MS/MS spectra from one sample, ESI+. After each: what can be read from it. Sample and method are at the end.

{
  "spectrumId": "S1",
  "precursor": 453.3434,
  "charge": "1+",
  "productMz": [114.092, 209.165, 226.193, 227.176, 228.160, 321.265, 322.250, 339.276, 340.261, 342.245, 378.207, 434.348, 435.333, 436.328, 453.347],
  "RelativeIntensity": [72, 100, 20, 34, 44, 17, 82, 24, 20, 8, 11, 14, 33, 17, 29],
  "annotation": ["C6H12NO+", "C12H21N2O+", "", "C12H23N2O2+", "C12H22NO3+", "C18H33N4O+", "C18H32N3O2+", "C18H35N4O2+", "", "", "", "", "C24H43N4O3+ (loss of H2O)", "", "C24H45N4O4+ precursor"]
}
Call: Ion formula C24H45N4O4+; adduct and structure open. Class: Lactams. Observed at 3.7 min.

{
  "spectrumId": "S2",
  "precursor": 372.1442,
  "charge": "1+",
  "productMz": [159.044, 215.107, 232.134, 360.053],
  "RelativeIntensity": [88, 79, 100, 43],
  "annotation": ["C10H7O2+", "C14H15O2+", "C14H18NO2+", ""]
}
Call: Ion formula C20H22NO6+; adduct and structure open. Observed at 5.2 min.

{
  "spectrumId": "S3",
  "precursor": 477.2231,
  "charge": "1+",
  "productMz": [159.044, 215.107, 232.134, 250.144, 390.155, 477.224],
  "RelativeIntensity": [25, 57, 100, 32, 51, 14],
  "annotation": ["C10H7O2+", "C14H15O2+", "C14H18NO2+", "C14H20NO3+", "C20H24NO7+ (loss of C4H9NO)", "C24H33N2O8+ precursor"]
}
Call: Ion C24H33N2O8+, likely [M+H]+ of C24H32N2O8; structure open. Observed at 4.5 min.
Structure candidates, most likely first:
- CC(=O)C(C)NC1CC(=O)OC1C(O)C(=O)NC(CC(C)C)C1Cc2cccc(O)c2C(=O)O1 as [M+H]+ 0.13
- CCCC(=O)NC1CC(=O)OC1C(O)C(=O)NC(CC(C)C)C1Cc2cccc(O)c2C(=O)O1 as [M+H]+ (in silico) 0.07
- CC(C)CC(NC(=O)C(O)C(O)C1CC(=O)OC(C)(O)C(C)N1)C1Cc2cccc(O)c2C(=O)O1 as [M+H-H2O]+ 0.04
- other 0.76

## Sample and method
Source: Bacillus
Instrument: Waters Vion IMS QTof
Sample: material: fermentation broth supernatant; extract: ethyl acetate; strain: Bacillus phylogenetic group B2; chromatography: Reversed phase; ACQUITY UPLC BEH C18 (50 x 2.1mm,1.7um)
Data set: Metabolomics and Molecular Networking-Guided Screening of Bacillus-Derived Bioactive Compounds Against a Highly Lethal Vibrio Species
